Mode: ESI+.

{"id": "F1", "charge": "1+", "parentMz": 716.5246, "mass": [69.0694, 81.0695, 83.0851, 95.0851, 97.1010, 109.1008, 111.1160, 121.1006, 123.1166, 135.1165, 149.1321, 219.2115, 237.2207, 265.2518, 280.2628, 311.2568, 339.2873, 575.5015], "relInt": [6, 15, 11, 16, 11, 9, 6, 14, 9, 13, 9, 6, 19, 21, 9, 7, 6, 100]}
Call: Fragments are those of a phosphatidylethanolamine. Mass fits PE 34:2, C39H74NO8P, as [M+H]+. Sum composition; the individual chains are not resolved. tR 8.7 min.
Fragment ions: 575.5015 C37H67O4+; 339.2873 C21H39O3+; 311.2568 C19H35O3+; 280.2628 C18H34NO+; 265.2518 C18H33O+; 237.2207 C16H29O+; 149.1321 C11H17+; 135.1165 C10H15+; 123.1166 C9H15+; 121.1006 C9H13+; 111.1160 C8H15+; 109.1008 C8H13+; 97.1010 C7H13+; 95.0851 C7H11+; 83.0851 C6H11+; 81.0695 C6H9+; 69.0694 C5H9+

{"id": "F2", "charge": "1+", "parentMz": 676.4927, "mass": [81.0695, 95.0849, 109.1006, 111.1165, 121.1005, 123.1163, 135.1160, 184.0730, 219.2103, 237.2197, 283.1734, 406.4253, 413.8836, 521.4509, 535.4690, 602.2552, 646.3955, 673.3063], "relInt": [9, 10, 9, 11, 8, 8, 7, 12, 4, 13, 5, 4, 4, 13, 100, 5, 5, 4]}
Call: Ion formula C36H71NO8P+; adduct and structure open. tR 8.8 min.
Fragment ions: 535.4690 C34H63O4+; 237.2197 C16H29O+; 219.2103 C16H27+; 184.0730 C5H15NO4P+; 135.1160 C10H15+; 123.1163 C9H15+; 121.1005 C9H13+; 111.1165 C8H15+; 109.1006 C8H13+; 95.0849 C7H11+; 81.0695 C6H9+

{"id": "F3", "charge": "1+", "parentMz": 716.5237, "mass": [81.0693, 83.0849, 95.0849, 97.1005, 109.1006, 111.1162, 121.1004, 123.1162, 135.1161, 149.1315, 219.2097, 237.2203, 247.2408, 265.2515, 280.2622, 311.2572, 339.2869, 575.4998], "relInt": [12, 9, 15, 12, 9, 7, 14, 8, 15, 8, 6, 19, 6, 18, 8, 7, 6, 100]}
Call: Fragments are those of a phosphatidylethanolamine. Mass fits PE 34:2, C39H74NO8P, as [M+H]+. Sum composition; the individual chains are not resolved. tR 8.9 min.
Fragment ions: 575.4998 C37H67O4+; 311.2572 C19H35O3+; 280.2622 C18H34NO+; 265.2515 C18H33O+; 247.2408 C18H31+; 237.2203 C16H29O+; 219.2097 C16H27+; 149.1315 C11H17+; 135.1161 C10H15+; 123.1162 C9H15+; 121.1004 C9H13+; 111.1162 C8H15+; 109.1006 C8H13+; 97.1005 C7H13+; 95.0849 C7H11+; 83.0849 C6H11+; 81.0693 C6H9+

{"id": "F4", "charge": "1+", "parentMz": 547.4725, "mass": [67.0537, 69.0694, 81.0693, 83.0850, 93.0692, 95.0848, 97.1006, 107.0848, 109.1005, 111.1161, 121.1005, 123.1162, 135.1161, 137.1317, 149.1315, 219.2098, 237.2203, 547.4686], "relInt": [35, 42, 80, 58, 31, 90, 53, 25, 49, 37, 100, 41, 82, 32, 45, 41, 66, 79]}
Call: Ion formula C35H63O4+; adduct and structure open. Likely class: Glycerolipids. tR 9.0 min.
Fragment ions: 547.4686 C35H63O4+ precursor; 237.2203 C16H29O+; 219.2098 C16H27+; 149.1315 C11H17+; 137.1317 C10H17+; 135.1161 C10H15+; 123.1162 C9H15+; 121.1005 C9H13+; 111.1161 C8H15+; 109.1005 C8H13+; 107.0848 C8H11+; 97.1006 C7H13+; 95.0848 C7H11+; 93.0692 C7H9+; 83.0850 C6H11+; 81.0693 C6H9+; 69.0694 C5H9+; 67.0537 C5H7+

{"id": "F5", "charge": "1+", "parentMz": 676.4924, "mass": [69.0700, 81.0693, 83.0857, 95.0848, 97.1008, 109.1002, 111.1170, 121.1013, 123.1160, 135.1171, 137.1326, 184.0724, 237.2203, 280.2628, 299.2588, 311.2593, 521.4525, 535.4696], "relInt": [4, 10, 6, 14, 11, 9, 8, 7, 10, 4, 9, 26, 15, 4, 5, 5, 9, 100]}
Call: Ion formula C36H71NO8P+; adduct and structure open. Likely class: Glycerophospholipids. tR 9.0 min.
Fragment ions: 535.4696 C34H63O4+; 237.2203 C16H29O+; 184.0724 C5H15NO4P+; 137.1326 C10H17+; 135.1171 C10H15+; 123.1160 C9H15+; 121.1013 C9H13+; 111.1170 C8H15+; 109.1002 C8H13+; 97.1008 C7H13+; 95.0848 C7H11+; 83.0857 C6H11+; 81.0693 C6H9+

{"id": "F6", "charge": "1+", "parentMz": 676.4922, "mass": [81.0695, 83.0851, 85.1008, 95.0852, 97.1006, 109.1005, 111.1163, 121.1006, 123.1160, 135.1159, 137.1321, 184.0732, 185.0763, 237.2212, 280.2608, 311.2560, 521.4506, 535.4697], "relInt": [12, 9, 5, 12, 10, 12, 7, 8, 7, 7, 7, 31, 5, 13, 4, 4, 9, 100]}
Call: Ion formula C36H71NO8P+; adduct and structure open. Likely class: Glycerophospholipids. tR 9.1 min.
Fragment ions: 535.4697 C34H63O4+; 311.2560 C19H35O3+; 237.2212 C16H29O+; 184.0732 C5H15NO4P+; 137.1321 C10H17+; 135.1159 C10H15+; 123.1160 C9H15+; 121.1006 C9H13+; 111.1163 C8H15+; 109.1005 C8H13+; 97.1006 C7H13+; 95.0852 C7H11+; 85.1008 C6H13+; 83.0851 C6H11+; 81.0695 C6H9+

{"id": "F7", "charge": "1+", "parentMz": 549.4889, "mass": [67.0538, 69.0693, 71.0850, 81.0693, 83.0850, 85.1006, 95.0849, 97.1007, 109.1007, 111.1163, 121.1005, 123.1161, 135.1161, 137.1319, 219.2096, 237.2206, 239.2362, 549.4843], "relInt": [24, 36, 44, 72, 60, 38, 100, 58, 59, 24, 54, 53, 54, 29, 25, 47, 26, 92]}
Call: C35H65O4+; most likely C35H66O5 as [M+H-H2O]+. No structure assigned. tR 9.1 min.
Fragment ions: 549.4843 C35H65O4+ precursor; 239.2362 C16H31O+; 237.2206 C16H29O+; 219.2096 C16H27+; 137.1319 C10H17+; 135.1161 C10H15+; 123.1161 C9H15+; 121.1005 C9H13+; 111.1163 C8H15+; 109.1007 C8H13+; 97.1007 C7H13+; 95.0849 C7H11+; 85.1006 C6H13+; 83.0850 C6H11+; 81.0693 C6H9+; 71.0850 C5H11+; 69.0693 C5H9+; 67.0538 C5H7+

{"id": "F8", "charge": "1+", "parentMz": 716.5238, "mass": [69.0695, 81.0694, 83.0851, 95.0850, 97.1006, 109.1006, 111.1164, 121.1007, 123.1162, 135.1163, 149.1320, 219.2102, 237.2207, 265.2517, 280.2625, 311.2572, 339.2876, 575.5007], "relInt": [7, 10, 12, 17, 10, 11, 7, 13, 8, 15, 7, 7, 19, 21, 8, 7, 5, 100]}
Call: phosphatidylethanolamine; PE 34:2; C39H74NO8P; [M+H]+. tR 9.1 min.
Fragment ions: 575.5007 C37H67O4+; 339.2876 C21H39O3+; 311.2572 C19H35O3+; 280.2625 C18H34NO+; 265.2517 C18H33O+; 237.2207 C16H29O+; 219.2102 C16H27+; 149.1320 C11H17+; 135.1163 C10H15+; 123.1162 C9H15+; 121.1007 C9H13+; 111.1164 C8H15+; 109.1006 C8H13+; 97.1006 C7H13+; 95.0850 C7H11+; 83.0851 C6H11+; 81.0694 C6H9+; 69.0695 C5H9+

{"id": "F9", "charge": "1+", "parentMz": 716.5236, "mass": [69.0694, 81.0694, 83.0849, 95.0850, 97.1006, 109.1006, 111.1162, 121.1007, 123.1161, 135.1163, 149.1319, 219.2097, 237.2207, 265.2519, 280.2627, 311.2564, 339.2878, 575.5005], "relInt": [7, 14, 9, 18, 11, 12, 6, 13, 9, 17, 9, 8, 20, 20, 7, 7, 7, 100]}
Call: Level 3: PE 34:2 | C39H74NO8P | [M+H]+. tR 9.2 min.
Fragment ions: 575.5005 C37H67O4+; 339.2878 C21H39O3+; 311.2564 C19H35O3+; 280.2627 C18H34NO+; 265.2519 C18H33O+; 237.2207 C16H29O+; 219.2097 C16H27+; 149.1319 C11H17+; 135.1163 C10H15+; 123.1161 C9H15+; 121.1007 C9H13+; 111.1162 C8H15+; 109.1006 C8H13+; 97.1006 C7H13+; 95.0850 C7H11+; 83.0849 C6H11+; 81.0694 C6H9+; 69.0694 C5H9+

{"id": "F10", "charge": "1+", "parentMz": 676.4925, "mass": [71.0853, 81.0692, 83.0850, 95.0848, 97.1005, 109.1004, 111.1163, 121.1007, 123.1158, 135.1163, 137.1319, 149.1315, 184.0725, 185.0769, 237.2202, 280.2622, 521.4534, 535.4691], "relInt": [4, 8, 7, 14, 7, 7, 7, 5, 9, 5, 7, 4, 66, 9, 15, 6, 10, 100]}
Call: Ion formula C36H71NO8P+; adduct and structure open. tR 9.2 min.
Fragment ions: 535.4691 C34H63O4+; 521.4534 C33H61O4+; 280.2622 C18H34NO+; 237.2202 C16H29O+; 184.0725 C5H15NO4P+; 149.1315 C11H17+; 137.1319 C10H17+; 135.1163 C10H15+; 123.1158 C9H15+; 121.1007 C9H13+; 111.1163 C8H15+; 109.1004 C8H13+; 97.1005 C7H13+; 95.0848 C7H11+; 83.0850 C6H11+; 81.0692 C6H9+; 71.0853 C5H11+

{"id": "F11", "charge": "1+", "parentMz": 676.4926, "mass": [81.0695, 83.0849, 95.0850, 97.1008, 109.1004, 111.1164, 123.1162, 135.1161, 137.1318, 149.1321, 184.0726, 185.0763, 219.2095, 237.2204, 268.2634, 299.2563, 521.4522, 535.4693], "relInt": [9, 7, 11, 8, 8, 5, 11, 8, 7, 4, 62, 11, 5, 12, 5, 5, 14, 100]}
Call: Ion formula C36H71NO8P+; adduct and structure open. Likely class: Glycerophospholipids. tR 9.3 min.
Fragment ions: 535.4693 C34H63O4+; 299.2563 C18H35O3+; 268.2634 C17H34NO+; 237.2204 C16H29O+; 219.2095 C16H27+; 184.0726 C5H15NO4P+; 149.1321 C11H17+; 137.1318 C10H17+; 135.1161 C10H15+; 123.1162 C9H15+; 111.1164 C8H15+; 109.1004 C8H13+; 97.1008 C7H13+; 95.0850 C7H11+; 83.0849 C6H11+; 81.0695 C6H9+

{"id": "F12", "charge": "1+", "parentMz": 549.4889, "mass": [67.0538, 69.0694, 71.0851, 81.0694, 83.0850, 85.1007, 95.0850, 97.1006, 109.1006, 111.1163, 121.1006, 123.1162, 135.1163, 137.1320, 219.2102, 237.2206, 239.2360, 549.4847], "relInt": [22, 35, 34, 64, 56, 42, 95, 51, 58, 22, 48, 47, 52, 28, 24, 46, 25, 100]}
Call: C35H65O4+; most likely C35H66O5 as [M+H-H2O]+. No structure assigned. Likely class: Glycerolipids. tR 9.3 min.
Fragment ions: 549.4847 C35H65O4+ precursor; 239.2360 C16H31O+; 237.2206 C16H29O+; 219.2102 C16H27+; 137.1320 C10H17+; 135.1163 C10H15+; 123.1162 C9H15+; 121.1006 C9H13+; 111.1163 C8H15+; 109.1006 C8H13+; 97.1006 C7H13+; 95.0850 C7H11+; 85.1007 C6H13+; 83.0850 C6H11+; 81.0694 C6H9+; 71.0851 C5H11+; 69.0694 C5H9+; 67.0538 C5H7+

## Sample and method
Mass spectrometer: LTQ Orbitrap Elite
This injection: run type: pooled QC
Data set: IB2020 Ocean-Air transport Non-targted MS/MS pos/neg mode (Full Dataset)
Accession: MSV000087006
